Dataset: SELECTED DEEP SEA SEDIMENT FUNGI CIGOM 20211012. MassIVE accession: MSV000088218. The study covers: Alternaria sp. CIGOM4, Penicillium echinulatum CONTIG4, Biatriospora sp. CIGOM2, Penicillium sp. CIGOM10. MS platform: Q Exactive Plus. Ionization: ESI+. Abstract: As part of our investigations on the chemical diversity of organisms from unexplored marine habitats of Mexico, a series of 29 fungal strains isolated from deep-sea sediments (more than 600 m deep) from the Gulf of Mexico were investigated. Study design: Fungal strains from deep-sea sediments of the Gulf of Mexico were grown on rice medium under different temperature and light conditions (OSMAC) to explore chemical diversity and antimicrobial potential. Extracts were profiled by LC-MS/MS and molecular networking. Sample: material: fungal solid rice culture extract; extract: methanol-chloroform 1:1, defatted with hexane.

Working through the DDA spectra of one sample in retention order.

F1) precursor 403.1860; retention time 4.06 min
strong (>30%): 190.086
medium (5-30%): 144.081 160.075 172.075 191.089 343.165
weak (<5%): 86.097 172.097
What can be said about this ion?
C21H27N2O6+; most likely C21H26N2O6 as [M+H]+. No structure assigned.
Assigned peaks: 190.086: C11H12NO2+ | 172.097: C8H14NO3+ | 172.075: C11H10NO+ | 160.075: C10H10NO+ | 144.081: C10H10N+ | 86.097: C5H12N+

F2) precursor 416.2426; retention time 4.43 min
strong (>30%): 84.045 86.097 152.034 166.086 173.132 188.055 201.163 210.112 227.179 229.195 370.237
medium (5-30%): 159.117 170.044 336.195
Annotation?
C24H34NO5+; most likely C24H33NO5 as [M+H]+. No structure assigned.
Assigned peaks: 370.237: C23H32NO3+ loss of CH2O2 | 336.195: C19H28O5+• | 229.195: C17H25+ | 227.179: C17H23+ | 210.112: C11H16NO3+ | 201.163: C15H21+ | 188.055: C7H10NO5+ | 173.132: C13H17+ | 170.044: C7H8NO4+ | 166.086: C9H12NO2+ | 159.117: C12H15+ | 152.034: C7H6NO3+ | 86.097: C5H12N+ | 84.045: C4H6NO+

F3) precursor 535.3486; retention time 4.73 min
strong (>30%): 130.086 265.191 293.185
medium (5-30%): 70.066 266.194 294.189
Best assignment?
No annotation.

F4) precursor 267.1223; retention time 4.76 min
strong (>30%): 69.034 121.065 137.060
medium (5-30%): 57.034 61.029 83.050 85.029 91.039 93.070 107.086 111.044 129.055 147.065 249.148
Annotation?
The ion is C14H19O5+.
Assigned peaks: 147.065: C6H11O4+ | 137.060: C8H9O2+ | 129.055: C6H9O3+ | 121.065: C8H9O+ | 111.044: C6H7O2+ | 107.086: C8H11+ | 93.070: C7H9+ | 91.039: C3H7O3+ | 85.029: C4H5O2+ | 83.050: C5H7O+ | 69.034: C4H5O+ | 61.029: C2H5O2+ | 57.034: C3H5O+

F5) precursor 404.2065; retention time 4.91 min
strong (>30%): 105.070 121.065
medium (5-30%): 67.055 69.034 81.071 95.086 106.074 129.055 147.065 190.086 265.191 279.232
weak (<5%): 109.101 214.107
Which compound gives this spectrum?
C22H30NO6+; most likely C22H26O6 as [M+NH4]+. No structure assigned.
Structure candidates for C22H26O6 [M+NH4]+, most likely first: Cc1ccc(C2OC3COC(c4ccc(C)cc4)OC3C(C(O)CO)O2)cc1 0.47 | Cc1ccc(C2OCC(C(O)C(O)C3COC(c4ccc(C)cc4)O3)O2)cc1 0.09 | Cc1ccccc1C1OC2COC(c3ccccc3C)OC2C(C(O)CO)O1 0.04 | Cc1ccc(C2OCC(C3OC(c4ccc(C)cc4)OC3C(O)CO)O2)cc1 0.03 | something else 0.37
Assigned peaks: 214.107: C10H16NO4+ | 190.086: C11H12NO2+ | 147.065: C6H11O4+ | 129.055: C6H9O3+ | 121.065: C8H9O+ | 109.101: C8H13+ | 105.070: C8H9+ | 95.086: C7H11+ | 81.071: C6H9+ | 69.034: C4H5O+ | 67.055: C5H7+

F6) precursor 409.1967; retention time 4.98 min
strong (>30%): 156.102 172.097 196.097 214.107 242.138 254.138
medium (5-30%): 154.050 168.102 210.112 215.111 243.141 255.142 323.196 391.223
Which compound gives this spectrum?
No confident match or formula.

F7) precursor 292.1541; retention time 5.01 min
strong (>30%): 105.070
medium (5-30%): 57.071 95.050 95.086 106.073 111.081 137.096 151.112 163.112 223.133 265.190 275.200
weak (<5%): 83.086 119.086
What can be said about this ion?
The ion is C16H22NO4+.
Assigned peaks: 223.133: C13H19O3+ loss of C3H3NO | 163.112: C11H15O+ | 151.112: C10H15O+ | 137.096: C9H13O+ | 119.086: C9H11+ | 111.081: C7H11O+ | 105.070: C8H9+ | 95.086: C7H11+ | 95.050: C6H7O+ | 83.086: C6H11+ | 57.071: C4H9+

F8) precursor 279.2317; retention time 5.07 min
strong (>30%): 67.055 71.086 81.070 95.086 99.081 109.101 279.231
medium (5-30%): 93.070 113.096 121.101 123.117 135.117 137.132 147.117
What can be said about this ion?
The ion is C18H31O2+. Class: Fatty Acyls.
Assigned peaks: 279.231: C18H31O2+ precursor | 147.117: C11H15+ | 137.132: C10H17+ | 135.117: C10H15+ | 123.117: C9H15+ | 121.101: C9H13+ | 113.096: C7H13O+ | 109.101: C8H13+ | 99.081: C6H11O+ | 95.086: C7H11+ | 93.070: C7H9+ | 81.070: C6H9+ | 71.086: C5H11+ | 67.055: C5H7+

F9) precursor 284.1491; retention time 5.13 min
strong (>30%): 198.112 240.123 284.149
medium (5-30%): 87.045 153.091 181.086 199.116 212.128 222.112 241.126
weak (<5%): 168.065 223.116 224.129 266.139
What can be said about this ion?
C14H22NO5+; most likely C14H21NO5 as [M+H]+. No structure assigned.
Assigned peaks: 284.149: C14H22NO5+ precursor | 266.139: C14H20NO4+ loss of H2O | 240.123: C12H18NO4+ loss of C2H4O | 224.129: C12H18NO3+ loss of C2H4O2 | 222.112: C12H16NO3+ loss of C2H6O2 | 212.128: C11H18NO3+ loss of C3H4O2 | 198.112: C10H16NO3+ loss of C4H6O2 | 181.086: C10H13O3+ | 168.065: C8H10NO3+ | 153.091: C9H13O2+ | 87.045: C4H7O2+

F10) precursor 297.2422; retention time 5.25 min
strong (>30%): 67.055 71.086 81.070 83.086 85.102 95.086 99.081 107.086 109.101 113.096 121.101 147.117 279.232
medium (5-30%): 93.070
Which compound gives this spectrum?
The ion is C18H33O3+.
Assigned peaks: 279.232: C18H31O2+ loss of H2O | 147.117: C11H15+ | 121.101: C9H13+ | 113.096: C7H13O+ | 109.101: C8H13+ | 107.086: C8H11+ | 99.081: C6H11O+ | 95.086: C7H11+ | 93.070: C7H9+ | 85.102: C6H13+ | 83.086: C6H11+ | 81.070: C6H9+ | 71.086: C5H11+ | 67.055: C5H7+

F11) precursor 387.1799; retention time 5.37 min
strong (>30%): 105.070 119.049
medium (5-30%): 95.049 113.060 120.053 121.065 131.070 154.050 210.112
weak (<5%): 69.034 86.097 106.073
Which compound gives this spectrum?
C22H27O6+; most likely C22H26O6 as [M+H]+. No structure assigned. Class: Benzene and substituted derivatives.
Structure candidates for C22H26O6 [M+H]+, most likely first: Cc1ccc(C2OC3COC(c4ccc(C)cc4)OC3C(C(O)CO)O2)cc1 0.30 | Cc1ccc(C2OCC(C(O)C(O)C3COC(c4ccc(C)cc4)O3)O2)cc1 0.04 | something else 0.66
Assigned peaks: 131.070: C6H11O3+ | 121.065: C8H9O+ | 119.049: C8H7O+ | 113.060: C6H9O2+ | 105.070: C8H9+ | 95.049: C6H7O+ | 69.034: C4H5O+

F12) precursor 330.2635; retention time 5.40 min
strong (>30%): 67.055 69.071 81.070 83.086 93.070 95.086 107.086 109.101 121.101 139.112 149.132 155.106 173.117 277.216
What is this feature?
C18H36NO4+; most likely C18H32O4 as [M+NH4]+. No structure assigned.
Assigned peaks: 173.117: C9H17O3+ | 155.106: C9H15O2+ | 149.132: C11H17+ | 139.112: C9H15O+ | 121.101: C9H13+ | 109.101: C8H13+ | 107.086: C8H11+ | 95.086: C7H11+ | 93.070: C7H9+ | 83.086: C6H11+ | 81.070: C6H9+ | 69.071: C5H9+ | 67.055: C5H7+

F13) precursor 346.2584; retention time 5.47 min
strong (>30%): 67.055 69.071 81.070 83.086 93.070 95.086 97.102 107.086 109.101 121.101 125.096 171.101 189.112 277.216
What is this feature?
The ion is C18H36NO5+.
Assigned peaks: 189.112: C9H17O4+ | 171.101: C9H15O3+ | 125.096: C8H13O+ | 121.101: C9H13+ | 109.101: C8H13+ | 107.086: C8H11+ | 97.102: C7H13+ | 95.086: C7H11+ | 93.070: C7H9+ | 83.086: C6H11+ | 81.070: C6H9+ | 69.071: C5H9+ | 67.055: C5H7+

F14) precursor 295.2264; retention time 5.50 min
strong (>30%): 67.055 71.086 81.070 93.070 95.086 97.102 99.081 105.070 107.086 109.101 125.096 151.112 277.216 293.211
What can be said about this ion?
C18H31O3+; most likely C18H30O3 as [M+H]+. No structure assigned. Class: Fatty Acyls.
Assigned peaks: 151.112: C10H15O+ | 125.096: C8H13O+ | 109.101: C8H13+ | 107.086: C8H11+ | 105.070: C8H9+ | 99.081: C6H11O+ | 97.102: C7H13+ | 95.086: C7H11+ | 93.070: C7H9+ | 81.070: C6H9+ | 71.086: C5H11+ | 67.055: C5H7+

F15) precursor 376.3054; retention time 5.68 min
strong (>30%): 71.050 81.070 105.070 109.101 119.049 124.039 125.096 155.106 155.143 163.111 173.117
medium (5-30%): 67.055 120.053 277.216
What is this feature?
The ion is C20H42NO5+.
Assigned peaks: 173.117: C9H17O3+ | 163.111: C11H15O+ | 155.143: C10H19O+ | 155.106: C9H15O2+ | 125.096: C8H13O+ | 119.049: C8H7O+ | 109.101: C8H13+ | 105.070: C8H9+ | 81.070: C6H9+ | 71.050: C4H7O+ | 67.055: C5H7+

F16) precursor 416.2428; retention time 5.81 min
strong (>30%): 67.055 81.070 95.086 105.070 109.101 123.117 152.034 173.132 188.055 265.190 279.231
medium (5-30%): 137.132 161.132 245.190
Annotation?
C24H34NO5+; most likely C24H33NO5 as [M+H]+. No structure assigned.
Assigned peaks: 245.190: C17H25O+ | 188.055: C7H10NO5+ | 173.132: C13H17+ | 161.132: C12H17+ | 152.034: C7H6NO3+ | 137.132: C10H17+ | 123.117: C9H15+ | 109.101: C8H13+ | 105.070: C8H9+ | 95.086: C7H11+ | 81.070: C6H9+ | 67.055: C5H7+

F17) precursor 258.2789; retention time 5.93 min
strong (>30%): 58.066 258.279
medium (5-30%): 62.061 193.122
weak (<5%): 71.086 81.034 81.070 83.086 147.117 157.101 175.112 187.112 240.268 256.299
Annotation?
The ion is C16H36NO+.
Assigned peaks: 258.279: C16H36NO+ precursor | 240.268: C16H34N+ loss of H2O | 83.086: C6H11+ | 81.070: C6H9+ | 71.086: C5H11+ | 62.061: C2H8NO+ | 58.066: C3H8N+

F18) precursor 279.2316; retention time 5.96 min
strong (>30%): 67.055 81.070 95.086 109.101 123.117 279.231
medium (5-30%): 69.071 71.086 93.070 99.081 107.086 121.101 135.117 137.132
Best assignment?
The ion is C18H31O2+. Class: Fatty Acyls.
Assigned peaks: 279.231: C18H31O2+ precursor | 137.132: C10H17+ | 135.117: C10H15+ | 123.117: C9H15+ | 121.101: C9H13+ | 109.101: C8H13+ | 107.086: C8H11+ | 99.081: C6H11O+ | 95.086: C7H11+ | 93.070: C7H9+ | 81.070: C6H9+ | 71.086: C5H11+ | 69.071: C5H9+ | 67.055: C5H7+

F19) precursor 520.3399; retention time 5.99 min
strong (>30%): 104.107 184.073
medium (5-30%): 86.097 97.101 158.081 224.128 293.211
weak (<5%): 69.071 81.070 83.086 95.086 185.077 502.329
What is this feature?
Lipid: LPC 18:2 (C26H50NO7P, [M+H]+). Double-bond position and branching are not determined.
Assigned peaks: 502.329: C26H49NO6P+ loss of H2O | 293.211: C18H29O3+ | 224.128: C12H18NO3+ | 184.073: C5H15NO4P+ | 158.081: C7H12NO3+ | 104.107: C5H14NO+ | 97.101: C7H13+ | 95.086: C7H11+ | 86.097: C5H12N+ | 83.086: C6H11+ | 81.070: C6H9+ | 69.071: C5H9+

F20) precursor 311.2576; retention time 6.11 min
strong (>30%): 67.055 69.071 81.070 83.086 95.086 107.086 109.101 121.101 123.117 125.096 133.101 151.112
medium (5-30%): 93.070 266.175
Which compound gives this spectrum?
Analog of FA 18:2;O; mass difference +14.0157, +CH2. Likely C19H34O3, observed as [M+H]+. Probably one more CH2 (methylated form or homolog); the site is not known. The link is tentative.
Assigned peaks: 133.101: C10H13+ | 125.096: C8H13O+ | 123.117: C9H15+ | 121.101: C9H13+ | 109.101: C8H13+ | 107.086: C8H11+ | 95.086: C7H11+ | 93.070: C7H9+ | 83.086: C6H11+ | 81.070: C6H9+ | 69.071: C5H9+ | 67.055: C5H7+
